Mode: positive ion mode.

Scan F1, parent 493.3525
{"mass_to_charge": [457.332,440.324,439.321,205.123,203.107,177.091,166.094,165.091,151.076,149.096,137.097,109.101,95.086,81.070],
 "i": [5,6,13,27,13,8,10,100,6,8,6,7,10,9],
 "ann": ["C29H45O4+ (loss of 2 H2O)","","C29H43O3+ (loss of 3 H2O)","C13H17O2+","C13H15O2+","C11H13O2+","","C10H13O2+","C9H11O2+","C10H13O+","C9H13O+","C8H13+","C7H11+","C6H9+"]}
-> Composition C29H49O6+; not identified further. Estimated probability 0.98. RT = 325 s

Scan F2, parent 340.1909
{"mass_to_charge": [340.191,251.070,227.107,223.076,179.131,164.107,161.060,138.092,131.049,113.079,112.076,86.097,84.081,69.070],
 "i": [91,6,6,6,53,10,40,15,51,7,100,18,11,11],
 "ann": ["C21H26NO3+ precursor","","C15H15O2+","C15H11O2+","C11H17NO+•","C10H14NO+","C10H9O2+","C8H12NO+","C9H7O+","","C6H10NO+","C5H12N+","C5H10N+","C5H9+"]}
-> Composition C21H26NO3+; not identified further. Estimated probability 0.99. RT = 325 s

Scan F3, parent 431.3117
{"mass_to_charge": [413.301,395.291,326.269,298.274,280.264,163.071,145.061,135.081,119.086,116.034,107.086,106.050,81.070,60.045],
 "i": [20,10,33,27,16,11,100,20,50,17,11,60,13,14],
 "ann": ["C22H41N2O5+ (loss of H2O)","C22H39N2O4+ (loss of 2 H2O)","C19H36NO3+","C18H36NO2+","C18H34NO+","C5H11N2O4+","C5H9N2O3+","C9H11O+","C9H11+","C4H6NO3+","C8H11+","C3H8NO3+","C6H9+","C2H6NO+"]}
-> Ion C22H43N2O6+, likely [M+H]+ of C22H42N2O6; structure open. Class: Carboxylic acids and derivatives. Estimated probability 0.95. RT = 325 s.
Candidates for C22H42N2O6 [M+H]+, with the chance of each: N-3-hydroxy-13-methyl-hexadecanoyl glycyl-serine, CC(C)CCCCCCCCCCCC(O)CC(=O)NCC(=O)NC(CO)C(=O)O: 30% | CCCCCCCCCCCCCCC(O)CC(=O)NCC(=O)NC(CO)C(=O)O (in silico): 3% | CCCC(C)CCCCCCCCCC(O)CC(=O)NCC(=O)NC(CO)C(=O)O: 3% | other: 64%

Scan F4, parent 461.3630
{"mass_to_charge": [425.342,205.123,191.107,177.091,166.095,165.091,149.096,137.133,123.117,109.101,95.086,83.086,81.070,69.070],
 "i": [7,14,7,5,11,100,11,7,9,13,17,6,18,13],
 "ann": ["C29H45O2+ (loss of 2 H2O)","C13H17O2+","C12H15O2+","C11H13O2+","","C10H13O2+","C10H13O+","C10H17+","C9H15+","C8H13+","C7H11+","C6H11+","C6H9+","C5H9+"]}
-> Composition C29H49O4+; not identified further. Class: Prenol lipids. Estimated probability 1.00. RT = 327 s

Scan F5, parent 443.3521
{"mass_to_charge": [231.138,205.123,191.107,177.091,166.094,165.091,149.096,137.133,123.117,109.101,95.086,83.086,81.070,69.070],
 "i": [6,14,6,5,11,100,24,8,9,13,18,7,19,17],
 "ann": ["C15H19O2+","C13H17O2+","C12H15O2+","C11H13O2+","","C10H13O2+","C10H13O+","C10H17+","C9H15+","C8H13+","C7H11+","C6H11+","C6H9+","C5H9+"]}
-> Composition C29H47O3+; not identified further. Estimated probability 1.00. RT = 329 s

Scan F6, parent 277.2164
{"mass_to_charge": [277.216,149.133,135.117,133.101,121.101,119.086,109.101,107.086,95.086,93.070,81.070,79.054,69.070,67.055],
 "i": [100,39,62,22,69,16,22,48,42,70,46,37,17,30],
 "ann": ["C18H29O2+ precursor","C11H17+","C10H15+","C10H13+","C9H13+","C9H11+","C8H13+","C8H11+","C7H11+","C7H9+","C6H9+","C6H7+","C5H9+","C5H7+"]}
-> Composition C18H29O2+; not identified further. Estimated probability 1.00. RT = 332 s

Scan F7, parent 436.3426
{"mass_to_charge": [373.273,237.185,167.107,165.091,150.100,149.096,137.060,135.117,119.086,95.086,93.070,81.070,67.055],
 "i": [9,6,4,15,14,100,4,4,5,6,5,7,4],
 "ann": ["C24H37O3+ (loss of C2H9NO)","C15H25O2+","C10H15O2+","C10H13O2+","","C10H13O+","C8H9O2+","C10H15+","C9H11+","C7H11+","C7H9+","C6H9+","C5H7+"]}
-> Composition C26H46NO4+; not identified further. Estimated probability 0.94. RT = 335 s

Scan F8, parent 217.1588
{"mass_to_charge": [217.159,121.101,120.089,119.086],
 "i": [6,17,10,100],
 "ann": ["C15H21O+ precursor","C9H13+ (loss of C6H8O)","","C9H11+ (loss of C6H10O)"]}
-> Composition C15H21O+; not identified further. Estimated probability 1.00. RT = 336 s

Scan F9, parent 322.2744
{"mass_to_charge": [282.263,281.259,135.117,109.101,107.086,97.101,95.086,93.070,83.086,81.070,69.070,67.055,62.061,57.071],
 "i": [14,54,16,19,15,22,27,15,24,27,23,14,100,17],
 "ann": ["","","C10H15+","C8H13+","C8H11+","C7H13+","C7H11+","C7H9+","C6H11+","C6H9+","C5H9+","C5H7+","C2H8NO+","C4H9+"]}
-> Lipid: NAE 18:3 (C20H35NO2, [M+H]+). The chain is known only by its carbons and double bonds. RT = 337 s

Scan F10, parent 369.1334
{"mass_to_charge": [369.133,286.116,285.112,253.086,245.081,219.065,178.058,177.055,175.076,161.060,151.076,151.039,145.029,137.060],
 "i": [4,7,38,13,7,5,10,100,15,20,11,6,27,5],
 "ann": ["C21H21O6+ precursor","","C17H17O4+ (loss of C4H4O2)","C16H13O3+","C14H13O4+","C12H11O4+","","C10H9O3+","C11H11O2+","C10H9O2+","C9H11O2+","C8H7O3+","C9H5O2+","C8H9O2+"]}
-> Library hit: curcumin; C21H20O6; [M+H]+; COc1cc(C=CC(=O)CC(=O)C=Cc2ccc(O)c(OC)c2)ccc1O. Could also be COc1cc(C=CC(=O)C=C(O)C=Cc2ccc(O)c(OC)c2)ccc1O. RT = 340 s

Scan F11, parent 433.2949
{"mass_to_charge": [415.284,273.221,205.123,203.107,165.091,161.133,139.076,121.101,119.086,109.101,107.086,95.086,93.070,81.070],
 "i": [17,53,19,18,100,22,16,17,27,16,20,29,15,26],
 "ann": ["C26H39O4+ (loss of H2O)","C19H29O+","C13H17O2+","C13H15O2+","C10H13O2+","C12H17+","C8H11O2+","C9H13+","C9H11+","C8H13+","C8H11+","C7H11+","C7H9+","C6H9+"]}
-> Composition C26H41O5+; not identified further. Estimated probability 0.99. RT = 343 s

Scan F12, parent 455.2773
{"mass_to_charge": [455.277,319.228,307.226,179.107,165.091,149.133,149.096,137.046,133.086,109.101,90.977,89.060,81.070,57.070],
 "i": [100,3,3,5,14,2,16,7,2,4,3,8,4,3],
 "ann": ["C26H40NaO5+ precursor","C20H31O3+","C19H31O3+","C11H15O2+","C10H13O2+","C11H17+","C10H13O+","","","C8H13+","","","C6H9+","C4H9+"]}
-> Composition C26H40NaO5+; not identified further. Another ion of the same compound would help confirm this. Estimated probability 0.98. RT = 343 s

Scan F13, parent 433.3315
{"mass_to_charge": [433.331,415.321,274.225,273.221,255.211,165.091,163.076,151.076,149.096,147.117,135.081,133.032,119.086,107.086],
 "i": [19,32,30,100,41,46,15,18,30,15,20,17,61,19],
 "ann": ["C27H45O4+ precursor","C27H43O3+ (loss of H2O)","","C19H29O+","C19H27+","C10H13O2+","C10H11O2+","C9H11O2+","C10H13O+","C11H15+","C9H11O+","","C9H11+","C8H11+"]}
-> Composition C27H45O4+; not identified further. Estimated probability 1.00. RT = 348 s

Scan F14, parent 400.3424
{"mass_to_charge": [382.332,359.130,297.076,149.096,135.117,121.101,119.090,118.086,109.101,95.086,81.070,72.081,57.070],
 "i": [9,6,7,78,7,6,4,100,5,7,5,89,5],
 "ann": ["C23H44NO3+ (loss of H2O)","","","C10H13O+","C10H15+","C9H13+","","C5H12NO2+","C8H13+","C7H11+","C6H9+","C4H10N+","C4H9+"]}
-> Composition C23H46NO4+; not identified further. Class: Carboxylic acids and derivatives. Estimated probability 1.00. RT = 350 s

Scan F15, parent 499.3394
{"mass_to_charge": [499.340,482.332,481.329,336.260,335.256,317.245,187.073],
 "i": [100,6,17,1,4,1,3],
 "ann": ["C29H48NaO5+ precursor","","C29H46NaO4+ (loss of H2O)","","C19H36NaO3+","C19H34NaO2+","C10H12NaO2+"]}
-> Ion C29H48NaO5+, likely [M+Na]+ of C29H48O5; structure open. Class: Prenol lipids. Estimated probability 0.97. RT = 354 s.
Candidates for C29H48O5 [M+Na]+, with the chance of each: CC1=C(C)C(=O)C(CCC(C)(O)CCCC(C)CCCC(C)CCCC(C)C(=O)O)=C(C)C1=O: 21% | Cc1c(C)c2c(c(C)c1O)CCC(C)(CCCC(C)CCCC(C)(O)CCCC(C)C(=O)O)O2 (in silico): 9% | other: 70%

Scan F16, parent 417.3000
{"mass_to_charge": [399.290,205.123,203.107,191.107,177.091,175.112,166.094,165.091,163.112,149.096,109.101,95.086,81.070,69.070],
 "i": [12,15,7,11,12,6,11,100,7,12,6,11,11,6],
 "ann": ["C26H39O3+ (loss of H2O)","C13H17O2+","C13H15O2+","C12H15O2+","C11H13O2+","C12H15O+","","C10H13O2+","C11H15O+","C10H13O+","C8H13+","C7H11+","C6H9+","C5H9+"]}
-> Composition C26H41O4+; not identified further. Estimated probability 1.00. RT = 357 s

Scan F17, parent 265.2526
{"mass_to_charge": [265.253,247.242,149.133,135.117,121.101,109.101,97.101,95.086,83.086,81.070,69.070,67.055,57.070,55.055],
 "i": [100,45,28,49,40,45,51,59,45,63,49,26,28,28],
 "ann": ["C18H33O+ precursor","C18H31+ (loss of H2O)","C11H17+","C10H15+","C9H13+","C8H13+","C7H13+","C7H11+","C6H11+","C6H9+","C5H9+","C5H7+","C4H9+","C4H7+"]}
-> Composition C18H33O+; not identified further. Class: Fatty Acyls. Estimated probability 1.00. RT = 359 s

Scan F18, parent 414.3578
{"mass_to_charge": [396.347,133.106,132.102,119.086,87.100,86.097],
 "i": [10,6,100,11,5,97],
 "ann": ["C24H46NO3+ (loss of H2O)","","C6H14NO2+","C9H11+","","C5H12N+"]}
-> Composition C24H48NO4+; not identified further. Estimated probability 1.00. RT = 361 s

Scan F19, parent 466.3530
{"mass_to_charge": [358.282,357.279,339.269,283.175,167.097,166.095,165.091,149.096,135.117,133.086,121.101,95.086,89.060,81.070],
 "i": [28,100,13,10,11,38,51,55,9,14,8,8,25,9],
 "ann": ["","C24H37O2+","C24H35O+","","","","C10H13O2+","C10H13O+","C10H15+","","C9H13+","C7H11+","","C6H9+"]}
-> Ion C27H48NO5+, likely [M+NH4]+ of C27H44O5; structure open. Estimated probability 0.91. RT = 361 s

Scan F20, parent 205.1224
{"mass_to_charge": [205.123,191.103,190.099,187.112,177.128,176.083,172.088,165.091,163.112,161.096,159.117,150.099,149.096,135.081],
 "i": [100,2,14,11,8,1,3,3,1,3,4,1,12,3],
 "ann": ["C13H17O2+ precursor","","C12H14O2+•","C13H15O+ (loss of H2O)","C12H17O+ (loss of CO)","","C12H12O+•","C10H13O2+ (loss of C3H4)","C11H15O+ (loss of C2H2O)","C11H13O+ (loss of C2H4O)","C12H15+ (loss of CH2O2)","","C10H13O+ (loss of C3H4O)","C9H11O+ (loss of C4H6O)"]}
-> Composition C13H17O2+; not identified further. Estimated probability 1.00. RT = 362 s

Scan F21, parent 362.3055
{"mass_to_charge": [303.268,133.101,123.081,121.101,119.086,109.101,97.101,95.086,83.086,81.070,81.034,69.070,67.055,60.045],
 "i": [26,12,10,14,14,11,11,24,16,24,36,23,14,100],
 "ann": ["C21H35O+ (loss of C2H5NO)","C10H13+","C8H11O+","C9H13+","C9H11+","C8H13+","C7H13+","C7H11+","C6H11+","C6H9+","C5H5O+","C5H9+","C5H7+","C2H6NO+"]}
-> Composition C23H40NO2+; not identified further. Estimated probability 0.93. RT = 364 s

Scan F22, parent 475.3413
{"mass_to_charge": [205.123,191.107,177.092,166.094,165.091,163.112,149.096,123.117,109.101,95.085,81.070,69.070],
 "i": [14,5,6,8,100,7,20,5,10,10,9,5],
 "ann": ["C13H17O2+","C12H15O2+","C11H13O2+","","C10H13O2+","C11H15O+","C10H13O+","C9H15+","C8H13+","C7H11+","C6H9+","C5H9+"]}
-> Composition C29H47O5+; not identified further. Estimated probability 0.99. RT = 366 s

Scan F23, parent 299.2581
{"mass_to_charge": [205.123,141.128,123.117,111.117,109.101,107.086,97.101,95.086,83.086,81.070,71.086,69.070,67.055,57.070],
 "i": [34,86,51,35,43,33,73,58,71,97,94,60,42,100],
 "ann": ["","C9H17O+","C9H15+","C8H15+","C8H13+","C8H11+","C7H13+","C7H11+","C6H11+","C6H9+","C5H11+","C5H9+","C5H7+","C4H9+"]}
-> Composition C18H35O3+; not identified further. Estimated probability 1.00. RT = 369 s

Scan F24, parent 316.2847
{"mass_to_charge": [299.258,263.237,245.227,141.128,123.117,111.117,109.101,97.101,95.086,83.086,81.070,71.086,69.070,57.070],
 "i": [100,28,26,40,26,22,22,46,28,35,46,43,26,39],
 "ann": ["C18H35O3+ (loss of NH3)","C18H31O+ (loss of 2 H2O + NH3)","C18H29+ (loss of H9NO3)","","C9H15+","C8H15+","C8H13+","C7H13+","C7H11+","C6H11+","C6H9+","C5H11+","C5H9+","C4H9+"]}
-> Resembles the [M+NH4]+ spectrum of Neodihydroprotolichesterinic acid (CC1C(=O)OC(CCCCCCCCCC(C)(C)C)C1C(=O)O, m/z 344.2795); the precursor differs by -CO. So [M+NH4]+ of C18H34O3. Treat the relationship as a lead only. RT = 369 s

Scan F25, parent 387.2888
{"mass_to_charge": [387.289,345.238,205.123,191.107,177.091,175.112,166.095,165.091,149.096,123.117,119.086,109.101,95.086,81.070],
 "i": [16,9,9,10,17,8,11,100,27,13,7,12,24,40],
 "ann": ["C25H39O3+ precursor","","C13H17O2+","C12H15O2+","C11H13O2+","C12H15O+","","C10H13O2+","C10H13O+","C9H15+","C9H11+","C8H13+","C7H11+","C6H9+"]}
-> Composition C25H39O3+; not identified further. Estimated probability 0.99. RT = 369 s

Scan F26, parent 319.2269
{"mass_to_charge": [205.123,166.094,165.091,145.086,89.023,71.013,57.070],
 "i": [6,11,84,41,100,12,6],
 "ann": ["C13H17O2+","","C10H13O2+","C7H13O3+","C3H5O3+","C3H3O2+","C4H9+"]}
-> Composition C20H31O3+; not identified further. Estimated probability 1.00. RT = 371 s

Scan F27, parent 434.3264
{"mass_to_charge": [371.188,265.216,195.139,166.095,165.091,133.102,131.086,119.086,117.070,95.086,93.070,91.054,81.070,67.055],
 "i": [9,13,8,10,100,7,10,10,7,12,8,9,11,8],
 "ann": ["","C17H29O2+","C12H19O2+","","C10H13O2+","C10H13+","C10H11+","C9H11+","C9H9+","C7H11+","C7H9+","C7H7+","C6H9+","C5H7+"]}
-> Ion C26H44NO4+, likely [M+NH4]+ of C26H40O4; structure open. Estimated probability 0.92. RT = 371 s.
Candidates for C26H40O4 [M+NH4]+, with the chance of each: CC(=CCCC1(C)CCc2c(C)c(O)c(C)c(C)c2O1)CCCC(C)CCC(=O)O (in silico): 5% | CC(=CCCCCC(C)C(=O)O)CCCC1(C)CCc2c(C)c(O)c(C)c(C)c2O1: 5% | other: 90%

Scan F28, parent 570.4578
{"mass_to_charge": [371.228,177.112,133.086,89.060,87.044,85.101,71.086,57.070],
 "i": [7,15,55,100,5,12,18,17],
 "ann": ["C16H35O9+","C8H17O4+","C6H13O3+","C4H9O2+","C4H7O2+","C6H13+","C5H11+","C4H9+"]}
-> Ion C29H64NO9+, likely [M+NH4]+ of C29H60O9; structure open. Class: Organooxygen compounds. Estimated probability 0.94. RT = 374 s.
Candidates for C29H60O9 [M+NH4]+, with the chance of each: CCCCCCCCCCCC(C)OCCOCCOCCOCCOCCOCCOCCOCCO: 26% | CCCCCCCCCCCCCOCCOCCOCCOCCOCCOCCOCCOCCO: 14% | CCCCCCCCCCC(CC)OCCOCCOCCOCCOCCOCCOCCOCCO (in silico): 4% | CCCCCCC(CCCCCC)OCCOCCOCCOCCOCCOCCOCCOCCO (in silico): 3% | other: 53%

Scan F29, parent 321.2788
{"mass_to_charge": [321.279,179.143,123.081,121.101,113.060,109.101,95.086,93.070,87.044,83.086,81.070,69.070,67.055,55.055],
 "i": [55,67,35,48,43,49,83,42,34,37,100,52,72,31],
 "ann": ["C21H37O2+ precursor","C12H19O+","C8H11O+","C9H13+","C6H9O2+","C8H13+","C7H11+","C7H9+","C4H7O2+","C6H11+","C6H9+","C5H9+","C5H7+","C4H7+"]}
-> Ion C21H37O2+, likely [M+H]+ of C21H36O2; structure open. Estimated probability 0.84. RT = 376 s

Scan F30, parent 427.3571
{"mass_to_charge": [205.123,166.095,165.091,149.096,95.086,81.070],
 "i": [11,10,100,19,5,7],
 "ann": ["C13H17O2+","","C10H13O2+","C10H13O+","C7H11+","C6H9+"]}
-> Ion C29H47O2+, likely [M+H]+ of C29H46O2; structure open. Estimated probability 0.71. RT = 377 s.
Candidates for C29H46O2 [M+H]+, with the chance of each: CC(C)=CCCC(C)=CCCC(C)CCCC1(C)CCc2c(C)c(O)c(C)c(C)c2O1: 46% | CC(C)=CCCC(C)=CCCC(C)=CCCC(C)CCc1c(C)c(O)c(C)c(C)c1O: 6% | other: 48%

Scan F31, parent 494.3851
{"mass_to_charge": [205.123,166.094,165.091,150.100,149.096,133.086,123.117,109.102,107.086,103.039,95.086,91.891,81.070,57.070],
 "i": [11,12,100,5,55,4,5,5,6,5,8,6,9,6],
 "ann": ["C13H17O2+","","C10H13O2+","","C10H13O+","","C9H15+","C8H13+","C8H11+","C4H7O3+","C7H11+","","C6H9+","C4H9+"]}
-> Ion C29H52NO5+, likely [M+NH4]+ of C29H48O5; structure open. Estimated probability 0.93. RT = 383 s.
Candidates for C29H48O5 [M+NH4]+, with the chance of each: Cc1c(C)c2c(c(C)c1O)CCC(C)(CCCC(C)CCCC(C)(O)CCCC(C)C(=O)O)O2 (in silico): 16% | other: 84%

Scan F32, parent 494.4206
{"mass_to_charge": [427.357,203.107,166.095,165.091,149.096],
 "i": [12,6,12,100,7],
 "ann": ["C29H47O2+ (loss of CH9NO2)","C13H15O2+","","C10H13O2+","C10H13O+"]}
-> Ion C30H56NO4+, likely [M+NH4]+ of C30H52O4; structure open. Estimated probability 0.94. RT = 384 s

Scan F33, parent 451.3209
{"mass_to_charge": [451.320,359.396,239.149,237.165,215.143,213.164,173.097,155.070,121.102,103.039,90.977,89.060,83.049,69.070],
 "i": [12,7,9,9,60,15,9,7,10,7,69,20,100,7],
 "ann": ["C30H43O3+ precursor","","","C18H21+","C15H19O+","C16H21+","C12H13O+","C8H11O3+","C9H13+","C4H7O3+","","","C5H7O+","C5H9+"]}
-> Composition C30H43O3+; not identified further. Estimated probability 0.91. RT = 390 s

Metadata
Source: Homo sapiens
MS platform: Q Exactive
Study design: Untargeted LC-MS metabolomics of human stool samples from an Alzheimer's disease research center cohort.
Material: stool
Data set: U19 Stanford ADRC Samples
Tags: metabolomics, stool samples
